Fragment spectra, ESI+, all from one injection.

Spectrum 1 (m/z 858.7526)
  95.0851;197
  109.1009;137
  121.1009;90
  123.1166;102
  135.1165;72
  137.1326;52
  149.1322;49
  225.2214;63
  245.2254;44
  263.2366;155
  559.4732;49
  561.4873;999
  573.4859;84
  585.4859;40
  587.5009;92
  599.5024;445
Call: triacylglycerol; TG 51:4; C54H96O6; [M+NH4]+. Only the total of carbons and double bonds is known. tR 26.9 min.
Assigned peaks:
  95.0851: C7H11+
  109.1009: C8H13+
  121.1009: C9H13+
  123.1166: C9H15+
  135.1165: C10H15+
  137.1326: C10H17+
  149.1322: C11H17+
  225.2214: C15H29O+
  245.2254: C18H29+
  263.2366: C18H31O+
  559.4732: C36H63O4+
  561.4873: C36H65O4+
  573.4859: C37H65O4+
  585.4859: C38H65O4+
  587.5009: C38H67O4+
  599.5024: C39H67O4+

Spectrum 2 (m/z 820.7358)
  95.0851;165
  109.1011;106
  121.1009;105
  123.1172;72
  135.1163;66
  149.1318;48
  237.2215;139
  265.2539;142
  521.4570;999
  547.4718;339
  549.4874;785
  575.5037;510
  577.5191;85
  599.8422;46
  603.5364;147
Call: Level 3: TG 48:2 | C51H94O6 | [M+NH4]+. tR 27.0 min.
Assigned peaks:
  95.0851: C7H11+
  109.1011: C8H13+
  121.1009: C9H13+
  123.1172: C9H15+
  135.1163: C10H15+
  149.1318: C11H17+
  237.2215: C16H29O+
  521.4570: C33H61O4+
  547.4718: C35H63O4+
  549.4874: C35H65O4+
  575.5037: C37H67O4+
  577.5191: C37H69O4+

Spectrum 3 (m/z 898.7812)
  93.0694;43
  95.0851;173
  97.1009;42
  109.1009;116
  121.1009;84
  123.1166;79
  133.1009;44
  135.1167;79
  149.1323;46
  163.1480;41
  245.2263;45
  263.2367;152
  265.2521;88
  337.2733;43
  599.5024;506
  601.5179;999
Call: Level 3: TG 54:5 | C57H100O6 | [M+NH4]+. Sum composition; the individual chains are not resolved. tR 27.1 min.
Assigned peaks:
  93.0694: C7H9+
  95.0851: C7H11+
  97.1009: C7H13+
  109.1009: C8H13+
  121.1009: C9H13+
  123.1166: C9H15+
  133.1009: C10H13+
  135.1167: C10H15+
  149.1323: C11H17+
  163.1480: C12H19+
  245.2263: C18H29+
  263.2367: C18H31O+
  265.2521: C18H33O+
  337.2733: C21H37O3+
  599.5024: C39H67O4+
  601.5179: C39H69O4+

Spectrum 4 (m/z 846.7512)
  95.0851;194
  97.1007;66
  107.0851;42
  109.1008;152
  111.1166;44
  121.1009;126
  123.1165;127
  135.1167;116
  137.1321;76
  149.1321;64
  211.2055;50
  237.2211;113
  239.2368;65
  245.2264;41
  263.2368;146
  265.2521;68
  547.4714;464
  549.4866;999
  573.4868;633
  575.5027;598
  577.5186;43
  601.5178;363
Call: triacylglycerol; TG 50:3; C53H96O6; [M+NH4]+. tR 27.1 min.
Assigned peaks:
  95.0851: C7H11+
  97.1007: C7H13+
  107.0851: C8H11+
  109.1008: C8H13+
  111.1166: C8H15+
  121.1009: C9H13+
  123.1165: C9H15+
  135.1167: C10H15+
  137.1321: C10H17+
  149.1321: C11H17+
  211.2055: C14H27O+
  237.2211: C16H29O+
  239.2368: C16H31O+
  245.2264: C18H29+
  263.2368: C18H31O+
  265.2521: C18H33O+
  547.4714: C35H63O4+
  549.4866: C35H65O4+
  573.4868: C37H65O4+
  575.5027: C37H67O4+
  577.5186: C37H69O4+
  601.5178: C39H69O4+

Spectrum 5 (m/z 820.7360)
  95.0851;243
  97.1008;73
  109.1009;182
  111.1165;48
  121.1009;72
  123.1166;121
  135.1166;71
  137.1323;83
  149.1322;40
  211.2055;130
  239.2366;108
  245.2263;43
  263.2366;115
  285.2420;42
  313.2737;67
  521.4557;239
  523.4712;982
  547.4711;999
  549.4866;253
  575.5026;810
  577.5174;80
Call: triacylglycerol; TG 48:2; C51H94O6; [M+NH4]+. Sum composition; the individual chains are not resolved. tR 27.1 min.
Assigned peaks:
  95.0851: C7H11+
  97.1008: C7H13+
  109.1009: C8H13+
  111.1165: C8H15+
  121.1009: C9H13+
  123.1166: C9H15+
  135.1166: C10H15+
  137.1323: C10H17+
  149.1322: C11H17+
  211.2055: C14H27O+
  239.2366: C16H31O+
  245.2263: C18H29+
  263.2366: C18H31O+
  285.2420: C17H33O3+
  313.2737: C19H37O3+
  521.4557: C33H61O4+
  523.4712: C33H63O4+
  547.4711: C35H63O4+
  549.4866: C35H65O4+
  575.5026: C37H67O4+
  577.5174: C37H69O4+

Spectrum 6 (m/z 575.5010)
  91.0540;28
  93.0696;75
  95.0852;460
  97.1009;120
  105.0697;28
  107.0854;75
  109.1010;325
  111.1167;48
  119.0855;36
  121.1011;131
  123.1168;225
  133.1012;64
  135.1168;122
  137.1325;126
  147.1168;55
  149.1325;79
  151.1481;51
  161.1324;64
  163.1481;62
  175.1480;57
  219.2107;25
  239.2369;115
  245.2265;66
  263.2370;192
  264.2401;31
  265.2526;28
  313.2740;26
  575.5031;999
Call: Composition C37H67O4+; not identified further. Class: Glycerolipids. Estimated probability 0.99. tR 27.1 min.
Assigned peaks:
  91.0540: C7H7+
  93.0696: C7H9+
  95.0852: C7H11+
  97.1009: C7H13+
  105.0697: C8H9+
  107.0854: C8H11+
  109.1010: C8H13+
  111.1167: C8H15+
  119.0855: C9H11+
  121.1011: C9H13+
  123.1168: C9H15+
  133.1012: C10H13+
  135.1168: C10H15+
  137.1325: C10H17+
  147.1168: C11H15+
  149.1325: C11H17+
  151.1481: C11H19+
  161.1324: C12H17+
  163.1481: C12H19+
  175.1480: C13H19+
  219.2107: C16H27+
  239.2369: C16H31O+
  245.2265: C18H29+
  263.2370: C18H31O+
  265.2526: C18H33O+
  313.2740: C19H37O3+
  575.5031: C37H67O4+ (precursor)

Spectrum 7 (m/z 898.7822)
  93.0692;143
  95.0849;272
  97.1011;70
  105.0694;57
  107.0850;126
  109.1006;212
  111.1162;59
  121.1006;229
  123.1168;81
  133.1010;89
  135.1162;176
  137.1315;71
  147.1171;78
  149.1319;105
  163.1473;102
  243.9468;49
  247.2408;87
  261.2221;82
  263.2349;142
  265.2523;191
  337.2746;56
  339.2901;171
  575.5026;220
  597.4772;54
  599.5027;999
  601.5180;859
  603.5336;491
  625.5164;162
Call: triacylglycerol; TG 54:5; C57H100O6; [M+NH4]+. Only the total of carbons and double bonds is known. tR 27.2 min.
Assigned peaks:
  93.0692: C7H9+
  95.0849: C7H11+
  97.1011: C7H13+
  105.0694: C8H9+
  107.0850: C8H11+
  109.1006: C8H13+
  111.1162: C8H15+
  121.1006: C9H13+
  123.1168: C9H15+
  133.1010: C10H13+
  135.1162: C10H15+
  137.1315: C10H17+
  147.1171: C11H15+
  149.1319: C11H17+
  163.1473: C12H19+
  247.2408: C18H31+
  265.2523: C18H33O+
  339.2901: C21H39O3+
  575.5026: C37H67O4+
  599.5027: C39H67O4+
  601.5180: C39H69O4+
  603.5336: C39H71O4+
  625.5164: C41H69O4+

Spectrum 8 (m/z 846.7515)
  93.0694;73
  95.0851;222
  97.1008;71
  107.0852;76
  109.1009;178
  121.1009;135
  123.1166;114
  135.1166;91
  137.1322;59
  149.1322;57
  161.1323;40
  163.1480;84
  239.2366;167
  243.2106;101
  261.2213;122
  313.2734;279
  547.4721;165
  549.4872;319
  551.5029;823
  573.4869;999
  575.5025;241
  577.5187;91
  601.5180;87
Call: Level 3: TG 50:3 | C53H96O6 | [M+NH4]+. Sum composition; the individual chains are not resolved. tR 27.3 min.
Assigned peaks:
  93.0694: C7H9+
  95.0851: C7H11+
  97.1008: C7H13+
  107.0852: C8H11+
  109.1009: C8H13+
  121.1009: C9H13+
  123.1166: C9H15+
  135.1166: C10H15+
  137.1322: C10H17+
  149.1322: C11H17+
  161.1323: C12H17+
  163.1480: C12H19+
  239.2366: C16H31O+
  243.2106: C18H27+
  261.2213: C18H29O+
  313.2734: C19H37O3+
  547.4721: C35H63O4+
  549.4872: C35H65O4+
  551.5029: C35H67O4+
  573.4869: C37H65O4+
  575.5025: C37H67O4+
  577.5187: C37H69O4+
  601.5180: C39H69O4+

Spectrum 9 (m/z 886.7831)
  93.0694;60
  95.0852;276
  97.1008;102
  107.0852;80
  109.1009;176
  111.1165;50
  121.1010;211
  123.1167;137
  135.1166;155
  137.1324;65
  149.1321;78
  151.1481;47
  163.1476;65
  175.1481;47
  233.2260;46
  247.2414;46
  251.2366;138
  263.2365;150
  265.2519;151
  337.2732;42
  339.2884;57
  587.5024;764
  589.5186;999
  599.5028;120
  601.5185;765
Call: triacylglycerol; TG 53:4; C56H100O6; [M+NH4]+. tR 27.3 min.
Assigned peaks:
  93.0694: C7H9+
  95.0852: C7H11+
  97.1008: C7H13+
  107.0852: C8H11+
  109.1009: C8H13+
  111.1165: C8H15+
  121.1010: C9H13+
  123.1167: C9H15+
  135.1166: C10H15+
  137.1324: C10H17+
  149.1321: C11H17+
  151.1481: C11H19+
  163.1476: C12H19+
  175.1481: C13H19+
  233.2260: C17H29+
  247.2414: C18H31+
  251.2366: C17H31O+
  263.2365: C18H31O+
  265.2519: C18H33O+
  337.2732: C21H37O3+
  339.2884: C21H39O3+
  587.5024: C38H67O4+
  589.5186: C38H69O4+
  599.5028: C39H67O4+
  601.5185: C39H69O4+

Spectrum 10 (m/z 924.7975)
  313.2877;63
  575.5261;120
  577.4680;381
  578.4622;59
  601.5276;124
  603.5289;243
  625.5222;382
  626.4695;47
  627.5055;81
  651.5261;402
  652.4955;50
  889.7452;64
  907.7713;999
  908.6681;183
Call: Composition C59H106NO6+; not identified further. Class: Glycerolipids. Estimated probability 0.97. tR 27.4 min.
Assigned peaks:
  313.2877: C23H37+
  575.5261: C37H69NO3+•
  577.4680: C35H63NO5+•
  907.7713: C59H103O6+ (NH3 lost)

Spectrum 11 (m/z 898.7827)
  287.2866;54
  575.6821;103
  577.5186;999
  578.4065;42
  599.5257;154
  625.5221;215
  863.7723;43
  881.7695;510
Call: Ion formula probably C57H104NO6+. tR 27.4 min.
Assigned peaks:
  577.5186: C37H69O4+

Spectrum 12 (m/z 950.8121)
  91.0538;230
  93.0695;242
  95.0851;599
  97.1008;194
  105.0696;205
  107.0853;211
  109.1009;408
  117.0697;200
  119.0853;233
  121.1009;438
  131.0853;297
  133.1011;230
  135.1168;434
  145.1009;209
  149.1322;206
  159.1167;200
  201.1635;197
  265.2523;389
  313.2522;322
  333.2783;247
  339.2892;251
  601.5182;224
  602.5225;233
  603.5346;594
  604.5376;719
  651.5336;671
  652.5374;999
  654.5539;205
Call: [M+NH4]+ of TG 58:7, C61H104O6 (rule-based lipid annotation). Only the total of carbons and double bonds is known. tR 27.4 min.
Assigned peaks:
  91.0538: C7H7+
  93.0695: C7H9+
  95.0851: C7H11+
  97.1008: C7H13+
  105.0696: C8H9+
  107.0853: C8H11+
  109.1009: C8H13+
  117.0697: C9H9+
  119.0853: C9H11+
  121.1009: C9H13+
  131.0853: C10H11+
  133.1011: C10H13+
  135.1168: C10H15+
  145.1009: C11H13+
  149.1322: C11H17+
  159.1167: C12H15+
  201.1635: C15H21+
  265.2523: C18H33O+
  313.2522: C22H33O+
  333.2783: C22H37O2+
  339.2892: C21H39O3+
  601.5182: C39H69O4+
  603.5346: C39H71O4+
  651.5336: C43H71O4+

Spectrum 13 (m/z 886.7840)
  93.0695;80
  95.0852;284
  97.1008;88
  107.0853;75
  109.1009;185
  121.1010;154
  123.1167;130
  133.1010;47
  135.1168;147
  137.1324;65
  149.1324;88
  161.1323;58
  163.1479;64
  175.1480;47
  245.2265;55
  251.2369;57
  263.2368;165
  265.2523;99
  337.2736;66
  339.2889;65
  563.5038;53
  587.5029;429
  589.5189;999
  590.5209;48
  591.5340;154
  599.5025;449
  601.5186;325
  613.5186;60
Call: Level 3: TG 53:4 | C56H100O6 | [M+NH4]+. Only the total of carbons and double bonds is known. tR 27.4 min.
Assigned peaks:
  93.0695: C7H9+
  95.0852: C7H11+
  97.1008: C7H13+
  107.0853: C8H11+
  109.1009: C8H13+
  121.1010: C9H13+
  123.1167: C9H15+
  133.1010: C10H13+
  135.1168: C10H15+
  137.1324: C10H17+
  149.1324: C11H17+
  161.1323: C12H17+
  163.1479: C12H19+
  175.1480: C13H19+
  245.2265: C18H29+
  251.2369: C17H31O+
  263.2368: C18H31O+
  265.2523: C18H33O+
  337.2736: C21H37O3+
  339.2889: C21H39O3+
  563.5038: C36H67O4+
  587.5029: C38H67O4+
  589.5189: C38H69O4+
  591.5340: C38H71O4+
  599.5025: C39H67O4+
  601.5186: C39H69O4+
  613.5186: C40H69O4+

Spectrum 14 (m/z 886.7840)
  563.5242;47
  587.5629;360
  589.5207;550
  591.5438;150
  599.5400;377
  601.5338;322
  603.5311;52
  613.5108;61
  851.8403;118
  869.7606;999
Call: Composition C56H104NO6+; not identified further. Estimated probability 0.99. tR 27.4 min.
Assigned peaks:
  587.5629: C39H73NO2+•
  599.5400: C40H71O3+
  869.7606: C56H101O6+ (NH3 lost)

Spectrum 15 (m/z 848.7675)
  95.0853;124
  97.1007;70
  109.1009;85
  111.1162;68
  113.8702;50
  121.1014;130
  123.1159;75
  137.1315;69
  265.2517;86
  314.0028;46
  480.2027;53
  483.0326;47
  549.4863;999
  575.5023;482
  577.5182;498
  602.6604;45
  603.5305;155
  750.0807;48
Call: Lipid: TG 50:2 (C53H98O6, [M+NH4]+). tR 27.4 min.
Assigned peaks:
  95.0853: C7H11+
  97.1007: C7H13+
  109.1009: C8H13+
  111.1162: C8H15+
  121.1014: C9H13+
  123.1159: C9H15+
  137.1315: C10H17+
  265.2517: C18H33O+
  549.4863: C35H65O4+
  575.5023: C37H67O4+
  577.5182: C37H69O4+
  602.6604: C42H84N+

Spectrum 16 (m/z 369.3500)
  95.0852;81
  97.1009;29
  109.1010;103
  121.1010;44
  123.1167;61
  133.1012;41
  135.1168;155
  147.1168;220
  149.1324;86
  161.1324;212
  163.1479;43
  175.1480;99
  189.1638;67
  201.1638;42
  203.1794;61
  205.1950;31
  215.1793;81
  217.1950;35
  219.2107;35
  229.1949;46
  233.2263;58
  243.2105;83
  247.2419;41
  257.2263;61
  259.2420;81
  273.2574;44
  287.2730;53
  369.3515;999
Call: Composition C27H45+; not identified further. Class: Steroids and steroid derivatives. Estimated probability 1.00. tR 27.5 min.
Assigned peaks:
  95.0852: C7H11+
  97.1009: C7H13+
  109.1010: C8H13+
  121.1010: C9H13+
  123.1167: C9H15+
  133.1012: C10H13+
  135.1168: C10H15+
  147.1168: C11H15+
  149.1324: C11H17+
  161.1324: C12H17+
  163.1479: C12H19+
  175.1480: C13H19+ (C14H26 lost)
  189.1638: C14H21+ (C13H24 lost)
  201.1638: C15H21+ (C12H24 lost)
  203.1794: C15H23+ (C12H22 lost)
  205.1950: C15H25+ (C12H20 lost)
  215.1793: C16H23+ (C11H22 lost)
  217.1950: C16H25+ (C11H20 lost)
  219.2107: C16H27+ (C11H18 lost)
  229.1949: C17H25+ (C10H20 lost)
  233.2263: C17H29+ (C10H16 lost)
  243.2105: C18H27+ (C9H18 lost)
  247.2419: C18H31+ (C9H14 lost)
  257.2263: C19H29+ (C8H16 lost)
  259.2420: C19H31+ (C8H14 lost)
  273.2574: C20H33+ (C7H12 lost)
  287.2730: C21H35+ (C6H10 lost)
  369.3515: C27H45+ (precursor)

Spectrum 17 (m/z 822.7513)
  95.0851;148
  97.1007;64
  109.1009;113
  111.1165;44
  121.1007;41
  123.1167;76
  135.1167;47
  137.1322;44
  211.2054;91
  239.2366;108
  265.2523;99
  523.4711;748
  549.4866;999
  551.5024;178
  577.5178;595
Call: Level 3: TG 48:1 | C51H96O6 | [M+NH4]+. tR 27.5 min.
Assigned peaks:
  95.0851: C7H11+
  97.1007: C7H13+
  109.1009: C8H13+
  111.1165: C8H15+
  121.1007: C9H13+
  123.1167: C9H15+
  135.1167: C10H15+
  137.1322: C10H17+
  211.2054: C14H27O+
  239.2366: C16H31O+
  265.2523: C18H33O+
  523.4711: C33H63O4+
  549.4866: C35H65O4+
  551.5024: C35H67O4+
  577.5178: C37H69O4+

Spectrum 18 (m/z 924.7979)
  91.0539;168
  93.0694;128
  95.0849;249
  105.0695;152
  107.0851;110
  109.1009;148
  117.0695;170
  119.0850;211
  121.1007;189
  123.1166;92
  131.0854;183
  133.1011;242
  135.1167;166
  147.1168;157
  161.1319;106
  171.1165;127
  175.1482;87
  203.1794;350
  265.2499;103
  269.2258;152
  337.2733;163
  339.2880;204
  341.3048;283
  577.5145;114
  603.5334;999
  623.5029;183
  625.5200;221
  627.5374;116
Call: triacylglycerol; TG 56:6; C59H102O6; [M+NH4]+. tR 27.5 min.
Assigned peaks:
  91.0539: C7H7+
  93.0694: C7H9+
  95.0849: C7H11+
  105.0695: C8H9+
  107.0851: C8H11+
  109.1009: C8H13+
  117.0695: C9H9+
  119.0850: C9H11+
  121.1007: C9H13+
  123.1166: C9H15+
  131.0854: C10H11+
  133.1011: C10H13+
  135.1167: C10H15+
  147.1168: C11H15+
  161.1319: C12H17+
  171.1165: C13H15+
  175.1482: C13H19+
  203.1794: C15H23+
  269.2258: C20H29+
  337.2733: C21H37O3+
  339.2880: C21H39O3+
  341.3048: C21H41O3+
  603.5334: C39H71O4+
  623.5029: C41H67O4+
  625.5200: C41H69O4+

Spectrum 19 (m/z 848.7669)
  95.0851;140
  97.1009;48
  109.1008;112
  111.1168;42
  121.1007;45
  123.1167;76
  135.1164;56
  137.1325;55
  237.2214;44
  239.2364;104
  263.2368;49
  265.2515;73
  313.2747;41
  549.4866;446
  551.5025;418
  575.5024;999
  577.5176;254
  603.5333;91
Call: [M+NH4]+ of TG 50:2, C53H98O6 (rule-based lipid annotation). tR 27.6 min.
Assigned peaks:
  95.0851: C7H11+
  97.1009: C7H13+
  109.1008: C8H13+
  111.1168: C8H15+
  121.1007: C9H13+
  123.1167: C9H15+
  135.1164: C10H15+
  137.1325: C10H17+
  237.2214: C16H29O+
  239.2364: C16H31O+
  263.2368: C18H31O+
  265.2515: C18H33O+
  549.4866: C35H65O4+
  551.5025: C35H67O4+
  575.5024: C37H67O4+
  577.5176: C37H69O4+
  603.5333: C39H71O4+

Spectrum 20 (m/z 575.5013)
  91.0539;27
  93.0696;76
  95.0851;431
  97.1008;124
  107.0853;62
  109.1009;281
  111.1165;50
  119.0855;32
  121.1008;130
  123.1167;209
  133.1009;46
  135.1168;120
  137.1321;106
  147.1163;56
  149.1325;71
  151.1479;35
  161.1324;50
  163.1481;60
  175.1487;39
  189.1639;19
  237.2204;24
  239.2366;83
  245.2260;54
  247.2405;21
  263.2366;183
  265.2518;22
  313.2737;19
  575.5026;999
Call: Composition C37H67O4+; not identified further. Class: Glycerolipids. Estimated probability 0.99. tR 27.6 min.
Assigned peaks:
  91.0539: C7H7+
  93.0696: C7H9+
  95.0851: C7H11+
  97.1008: C7H13+
  107.0853: C8H11+
  109.1009: C8H13+
  111.1165: C8H15+
  119.0855: C9H11+
  121.1008: C9H13+
  123.1167: C9H15+
  133.1009: C10H13+
  135.1168: C10H15+
  137.1321: C10H17+
  147.1163: C11H15+
  149.1325: C11H17+
  151.1479: C11H19+
  161.1324: C12H17+
  163.1481: C12H19+
  175.1487: C13H19+
  189.1639: C14H21+
  237.2204: C16H29O+
  239.2366: C16H31O+
  245.2260: C18H29+
  263.2366: C18H31O+
  265.2518: C18H33O+
  313.2737: C19H37O3+
  575.5026: C37H67O4+ (precursor)

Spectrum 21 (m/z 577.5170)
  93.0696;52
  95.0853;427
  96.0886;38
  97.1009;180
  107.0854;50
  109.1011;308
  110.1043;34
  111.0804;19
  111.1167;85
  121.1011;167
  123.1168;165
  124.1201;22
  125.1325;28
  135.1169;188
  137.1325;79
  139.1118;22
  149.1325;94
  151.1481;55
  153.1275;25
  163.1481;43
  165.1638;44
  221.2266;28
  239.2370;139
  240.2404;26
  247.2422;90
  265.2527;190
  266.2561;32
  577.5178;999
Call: Composition C37H69O4+; not identified further. Class: Glycerolipids. Estimated probability 1.00. tR 27.6 min.
Assigned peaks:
  93.0696: C7H9+
  95.0853: C7H11+
  97.1009: C7H13+
  107.0854: C8H11+
  109.1011: C8H13+
  111.0804: C7H11O+
  111.1167: C8H15+
  121.1011: C9H13+
  123.1168: C9H15+
  125.1325: C9H17+
  135.1169: C10H15+
  137.1325: C10H17+
  139.1118: C9H15O+
  149.1325: C11H17+
  151.1481: C11H19+
  153.1275: C10H17O+
  163.1481: C12H19+
  165.1638: C12H21+
  221.2266: C16H29+
  239.2370: C16H31O+
  247.2422: C18H31+
  265.2527: C18H33O+
  577.5178: C37H69O4+ (precursor)

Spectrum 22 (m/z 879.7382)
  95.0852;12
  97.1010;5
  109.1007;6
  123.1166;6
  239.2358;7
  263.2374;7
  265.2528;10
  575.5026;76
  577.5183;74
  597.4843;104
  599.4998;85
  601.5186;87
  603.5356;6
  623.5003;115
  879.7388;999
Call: C55H100NaO6+; most likely C55H100O6 as [M+Na]+. No structure assigned. Class: Glycerolipids. Estimated probability 0.98. tR 27.6 min.
Assigned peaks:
  95.0852: C7H11+
  97.1010: C7H13+
  109.1007: C8H13+
  123.1166: C9H15+
  239.2358: C16H31O+
  263.2374: C18H31O+
  265.2528: C18H33O+
  575.5026: C37H67O4+
  577.5183: C37H69O4+
  597.4843: C37H66NaO4+
  599.4998: C37H68NaO4+
  601.5186: C39H69O4+
  603.5356: C39H71O4+
  623.5003: C39H68NaO4+
  879.7388: C55H100NaO6+ (precursor)

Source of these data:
Sample origin: Homo sapiens
Method: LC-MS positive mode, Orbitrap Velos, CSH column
Extract: modified Folch chloroform/methanol
Material: plasma
Project: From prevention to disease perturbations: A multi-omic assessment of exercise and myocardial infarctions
